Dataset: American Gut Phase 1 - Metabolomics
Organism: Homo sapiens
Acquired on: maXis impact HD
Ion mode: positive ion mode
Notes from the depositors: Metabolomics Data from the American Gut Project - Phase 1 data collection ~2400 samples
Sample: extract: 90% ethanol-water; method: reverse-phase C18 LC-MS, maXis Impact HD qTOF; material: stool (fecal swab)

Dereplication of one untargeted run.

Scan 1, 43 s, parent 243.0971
225.086[999] C10H13N2O4+ loss of H2O
197.091[496] C9H13N2O3+ loss of CH2O2
243.096[312] C10H15N2O5+ precursor
86.060[199] C4H8NO+
226.091[190]
141.065[101] C6H9N2O2+
198.094[42]
87.064[34]
156.023[31]
Ion C10H15N2O5+, likely [M+H]+ of C10H14N2O5; structure open. (p = 0.97).
Ranked candidates for C10H14N2O5 [M+H]+: O=C(O)CCC1NC(=O)C2CC(O)CN2C1=O (in silico) (21%); other (79%)

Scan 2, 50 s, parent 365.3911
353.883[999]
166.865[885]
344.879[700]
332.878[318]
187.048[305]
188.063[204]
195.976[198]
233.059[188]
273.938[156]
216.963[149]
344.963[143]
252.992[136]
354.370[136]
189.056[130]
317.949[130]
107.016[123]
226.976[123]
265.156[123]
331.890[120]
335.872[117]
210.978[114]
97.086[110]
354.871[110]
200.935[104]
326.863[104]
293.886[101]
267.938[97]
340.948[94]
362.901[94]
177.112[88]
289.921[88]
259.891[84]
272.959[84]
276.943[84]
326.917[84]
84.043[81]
No confident match or formula.

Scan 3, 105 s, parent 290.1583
290.160[999] C13H24NO6+ precursor
111.041[175]
85.029[148] C4H5O2+
144.101[94] C7H14NO2+
103.035[82]
101.060[71] C5H9O2+
244.057[66]
255.213[62]
237.905[59]
231.086[55] C10H15O6+ loss of C3H9N
140.013[50]
254.143[50]
129.054[48] C6H9O3+
178.883[43]
133.103[39]
239.949[39]
173.919[37]
139.001[36]
213.079[32]
129.099[30]
172.918[28]
188.178[28]
248.896[28]
Level 3: CAR 6:1;O2 | C13H23NO6 | [M+H]+.

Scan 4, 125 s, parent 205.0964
188.069[999] C11H10NO2+ loss of NH3
146.059[336] C9H8NO+ loss of C2H5NO
144.079[106]
118.063[70]
159.090[68]
147.061[56]
132.082[54]
189.073[51]
205.095[50] C11H13N2O2+ precursor
130.063[36]
143.072[30]
142.063[26]
117.055[23]
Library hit: Tryptophan; C11H12N2O2; [M+H]+; NC(Cc1c[nH]c2ccccc12)C(=O)O. The isomer O=C(O)CNCc1c[nH]c2ccccc12 fits about as well.

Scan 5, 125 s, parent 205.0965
188.070[999] C11H10NO2+ loss of NH3
146.059[311] C9H8NO+ loss of C2H5NO
144.079[116]
159.091[86] C10H11N2+ loss of CH2O2
118.065[77] C8H8N+ loss of C3H5NO2
189.073[63]
132.079[60]
205.096[59] C11H13N2O2+ precursor
143.071[52]
170.058[35]
142.062[24]
115.053[23]
Putatively Tryptophan (C11H12N2O2, [M+H]+): C(=O)(O)C(N)Cc1c[nH]c2ccccc12 The spectrum does not separate it from O=C(O)CNCc1c[nH]c2ccccc12.

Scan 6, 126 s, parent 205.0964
188.070[999] C11H10NO2+ loss of NH3
146.059[321] C9H8NO+ loss of C2H5NO
205.096[106] C11H13N2O2+ precursor
118.064[103]
144.079[85]
159.091[79] C10H11N2+ loss of CH2O2
189.072[74]
132.080[51] C9H10N+ loss of C2H3NO2
147.063[36]
143.072[29]
170.059[27]
142.062[23]
115.054[21] C9H7+ loss of C2H6N2O2
130.065[20] C9H8N+ loss of C2H5NO2
Neutral formula C11H12N2O2 ([M+H]+); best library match Tryptophan, SMILES c12ccccc1[nH]cc2CC(N)C(=O)O. Alternative with the same formula: O=C(O)CNCc1c[nH]c2ccccc12.

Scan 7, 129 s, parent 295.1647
295.165[999] C15H23N2O4+ precursor
114.090[220] C6H12NO+
136.076[169] C8H10NO+
278.139[154] C15H20NO4+ loss of NH3
182.078[145]
165.053[120]
276.121[66]
123.044[53] C7H7O2+
132.102[52] C6H14NO2+
249.164[39]
279.132[38] C14H19N2O4+ loss of CH4
119.048[38] C8H7O+
260.132[28]
232.133[27] C14H18NO2+ loss of CH5NO2
248.124[27]
238.119[25] C13H18O4+•
84.079[24]
249.096[24]
216.061[23]
230.118[23] C14H16NO2+ loss of CH7NO2
84.045[21] C4H6NO+
143.078[21]
96.082[20] C6H10N+
147.041[19]
178.083[19]
269.015[19]
210.045[18]
97.067[17]
130.043[17]
155.116[17]
79.054[16] C6H7+
162.052[16]
205.131[16]
228.066[16]
244.884[16]
252.995[16]
Ion C15H23N2O4+, likely [M+H]+ of C15H22N2O4; structure open. (p = 0.91).
Ranked candidates for C15H22N2O4 [M+H]+: CC(CN)CCC(=O)NC(Cc1ccc(O)cc1)C(=O)O (21%); 2-(6-aminohexanoylamino)-3-(4-hydroxyphenyl)propanoic acid, NCCCCCC(=O)NC(Cc1ccc(O)cc1)C(=O)O (20%); 2-(5-aminohexanoylamino)-3-(4-hydroxyphenyl)propanoic acid, CC(N)CCCC(=O)NC(Cc1ccc(O)cc1)C(=O)O (16%); other (43%)

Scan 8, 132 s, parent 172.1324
172.132[999] C9H18NO2+ precursor
154.122[352] C9H16NO+ loss of H2O
137.095[122] C9H13O+ loss of H2O + NH3
155.106[29] C9H15O2+ loss of NH3
119.084[23]
95.084[18]
109.099[13]
93.070[11] C7H9+ loss of C2H9NO2
136.113[9] C9H14N+ loss of 2 H2O
138.099[9]
91.054[7] C7H7+ loss of C2H11NO2
[M+H]+, C9H17NO2, O=C(O)CC1(CN)CCCCC1, gabapentin [level 2]

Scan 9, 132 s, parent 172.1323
172.132[999] C9H18NO2+ precursor
154.122[382] C9H16NO+ loss of H2O
137.095[135] C9H13O+ loss of H2O + NH3
119.085[26] C9H11+ loss of 2 H2O + NH3
155.107[22] C9H15O2+ loss of NH3
95.085[20] C7H11+ loss of C2H7NO2
155.122[17]
109.100[11] C8H13+ loss of CH5NO2
Neutral formula C9H17NO2 ([M+H]+); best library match gabapentin, SMILES C1CCCC(CN)(CC(=O)O)C1.

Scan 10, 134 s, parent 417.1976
132.064[999]
286.139[861] C12H20N3O5+
86.096[794] C5H12N+
258.144[342] C11H20N3O4+
417.197[284] C17H29N4O8+ precursor
173.055[78] C6H9N2O4+
133.066[69]
145.059[67]
287.137[60] C16H19N2O3+
241.117[51] C11H17N2O4+
86.059[49] C4H8NO+
245.147[48]
87.098[46]
259.146[43]
245.183[24]
240.133[21]
Ion C17H29N4O8+, likely [M+H]+ of C17H28N4O8; structure open. (p = 1.00).
Ranked candidates for C17H28N4O8 [M+H]+: CCC(C)C(NC(=O)C(CC(=O)O)NC(=O)CN)C(=O)N1CC(O)CC1C(=O)O (in silico) (7%); CC(C)CC(NC(=O)CNC(=O)C(N)CC(=O)O)C(=O)N1CC(O)CC1C(=O)O (in silico) (7%); CCC(C)C(NC(=O)CNC(=O)C(N)CC(=O)O)C(=O)N1CC(O)CC1C(=O)O (in silico) (4%); other (82%)

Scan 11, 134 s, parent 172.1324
172.132[999] C9H18NO2+ precursor
154.122[619] C9H16NO+ loss of H2O
137.095[225] C9H13O+ loss of H2O + NH3
119.085[43] C9H11+ loss of 2 H2O + NH3
155.107[37] C9H15O2+ loss of NH3
95.085[36] C7H11+ loss of C2H7NO2
155.122[30]
109.100[16]
138.099[13]
gabapentin, C9H17NO2, [M+H]+, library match (level 2). SMILES C1CCCCC1(CN)CC(=O)O

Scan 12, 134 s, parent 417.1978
132.064[999] C5H10NO3+
86.096[718] C5H12N+
286.139[617] C12H20N3O5+
417.196[271] C17H29N4O8+ precursor
258.145[270] C11H20N3O4+
173.055[111] C6H9N2O4+
145.061[85] C5H9N2O3+
245.149[76] C11H21N2O4+
287.140[68]
133.068[60]
241.117[46] C11H17N2O4+
87.099[45]
86.059[43] C4H8NO+
259.144[35]
240.131[27]
Ion C17H29N4O8+, likely [M+H]+ of C17H28N4O8; structure open. (p = 1.00).
Ranked candidates for C17H28N4O8 [M+H]+: CCC(C)C(NC(=O)C(CC(=O)O)NC(=O)CN)C(=O)N1CC(O)CC1C(=O)O (in silico) (7%); CC(C)CC(NC(=O)CNC(=O)C(N)CC(=O)O)C(=O)N1CC(O)CC1C(=O)O (in silico) (7%); CCC(C)C(NC(=O)CNC(=O)C(N)CC(=O)O)C(=O)N1CC(O)CC1C(=O)O (in silico) (4%); other (82%)

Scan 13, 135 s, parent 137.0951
137.095[999] C9H13O+ precursor
119.086[263] C9H11+ loss of H2O
93.069[177] C7H9+ loss of C2H4O
91.053[161] C7H7+ loss of C2H6O
109.101[139] C8H13+ loss of CO
95.086[59] C7H11+ loss of C2H2O
81.068[33]
105.043[28]
95.042[21]
113.036[20]
127.928[18]
113.965[17]
118.942[17]
135.050[17]
96.050[16]
109.061[16]
83.049[16] C5H7O+ loss of C4H6
120.088[12]
82.072[10]
Ion formula C9H13O+; adduct and structure open. Possibly formed in the source. (p = 1.00)

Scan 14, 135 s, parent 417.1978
132.065[999] C5H10NO3+
286.139[829] C12H20N3O5+
86.096[763] C5H12N+
258.144[353] C11H20N3O4+
417.197[320] C17H29N4O8+ precursor
173.055[146] C6H9N2O4+
245.149[106] C11H21N2O4+
287.138[88] C16H19N2O3+
145.059[56]
241.118[56] C11H17N2O4+
133.067[56]
87.098[39]
86.059[38]
259.146[36]
240.131[25]
Ion C17H29N4O8+, likely [M+H]+ of C17H28N4O8; structure open. (p = 1.00).
Ranked candidates for C17H28N4O8 [M+H]+: CCC(C)C(NC(=O)C(CC(=O)O)NC(=O)CN)C(=O)N1CC(O)CC1C(=O)O (in silico) (7%); CC(C)CC(NC(=O)CNC(=O)C(N)CC(=O)O)C(=O)N1CC(O)CC1C(=O)O (in silico) (7%); CCC(C)C(NC(=O)CNC(=O)C(N)CC(=O)O)C(=O)N1CC(O)CC1C(=O)O (in silico) (4%); other (82%)

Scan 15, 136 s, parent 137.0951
137.095[999] C9H13O+ precursor
119.085[166] C9H11+ loss of H2O
93.070[84] C7H9+ loss of C2H4O
109.099[63]
91.055[49] C7H7+ loss of C2H6O
95.085[44] C7H11+ loss of C2H2O
81.070[34] C6H9+ loss of C3H4O
108.013[14]
95.047[12]
79.026[10]
110.104[9]
83.051[8]
79.055[7] C6H7+ loss of C3H6O
117.069[6]
99.945[5]
Ion formula C9H13O+; adduct and structure open. Possibly formed in the source. (p = 1.00)

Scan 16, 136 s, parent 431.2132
132.064[999]
431.212[892] C18H31N4O8+ precursor
316.149[695] C13H22N3O6+
300.154[643] C13H22N3O5+
298.139[565] C13H20N3O5+
187.071[502] C7H11N2O4+
116.071[372] C5H10NO2+
302.171[276] C13H24N3O5+
199.072[269]
215.138[200] C10H19N2O3+
171.076[187] C7H11N2O3+
217.082[186] C8H13N2O5+
86.097[175] C5H12N+
130.048[172]
299.139[163] C17H19N2O3+
288.153[152]
189.089[148] C10H11N3O+•
143.119[132]
271.131[121]
413.204[117] C18H29N4O7+ loss of H2O
272.158[110]
197.131[106] C15H17+
245.147[105]
254.150[94] C12H20N3O3+
169.062[90]
282.145[86] C13H20N3O4+
171.112[81] C8H15N2O2+
143.082[75] C6H11N2O2+
84.041[70]
144.062[66]
188.066[65] C6H10N3O4+
301.156[65]
141.066[59] C6H9N2O2+
172.133[55] C9H18NO2+
158.923[53]
401.662[50]
Ion C18H31N4O8+, likely [M+H]+ of C18H30N4O8; structure open. (p = 0.96)

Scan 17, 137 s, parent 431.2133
431.214[999] C18H31N4O8+ precursor
316.149[959] C13H22N3O6+
298.138[726] C13H20N3O5+
132.064[498]
300.156[474] C13H22N3O5+
116.070[400] C5H10NO2+
217.081[327] C8H13N2O5+
215.138[315] C10H19N2O3+
187.072[299] C7H11N2O4+
270.145[170] C12H20N3O4+
317.154[170]
272.161[167] C12H22N3O4+
171.076[141] C7H11N2O3+
271.130[134] C12H19N2O5+
189.086[109] C7H13N2O4+
413.208[107]
130.049[96] C5H8NO3+
288.152[94]
299.142[88]
86.096[83] C5H12N+
143.119[72] C7H15N2O+
169.057[71]
199.071[65] C8H11N2O4+
197.126[62]
216.141[53]
188.074[52]
301.161[52]
302.158[51]
141.065[49] C6H9N2O2+
245.146[48]
282.150[42]
128.071[38]
218.083[38]
225.125[36]
98.064[35]
144.064[35]
Ion C18H31N4O8+, likely [M+H]+ of C18H30N4O8; structure open. (p = 0.98)

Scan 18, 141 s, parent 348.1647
348.165[999] C15H26NO8+ precursor
294.132[273] C15H20NO5+ loss of 3 H2O
166.120[255]
330.152[252] C15H24NO7+ loss of H2O
154.122[114] C9H16NO+
312.146[102]
196.134[97] C11H18NO2+
137.095[57] C9H13O+
97.027[33] C5H5O2+
167.127[26]
313.147[26]
295.138[25]
331.157[25]
248.127[25] C14H18NO3+
197.137[21]
158.044[20] C6H8NO4+
190.074[20]
208.134[19] C12H18NO2+
250.147[15]
144.065[14] C6H10NO3+
180.138[13] C11H18NO+
192.137[13] C12H18NO+
136.113[11] C9H14N+
172.058[11]
134.918[10]
158.014[10]
191.126[10]
220.130[10]
276.101[9]
324.758[9]
113.071[9]
204.135[9]
249.131[9]
274.939[8]
109.100[8]
131.018[8]
Ion C15H26NO8+, likely [M+H]+ of C15H25NO8; structure open. (p = 0.93).
Ranked candidates for C15H25NO8 [M+H]+: O=C(O)CC1(CNC(=O)C2OC(O)C(O)C(O)C2O)CCCCC1 (in silico) (14%); O=C(O)CC1(CNC2OC(C(=O)O)C(O)C(O)C2O)CCCCC1 (in silico) (3%); other (83%)
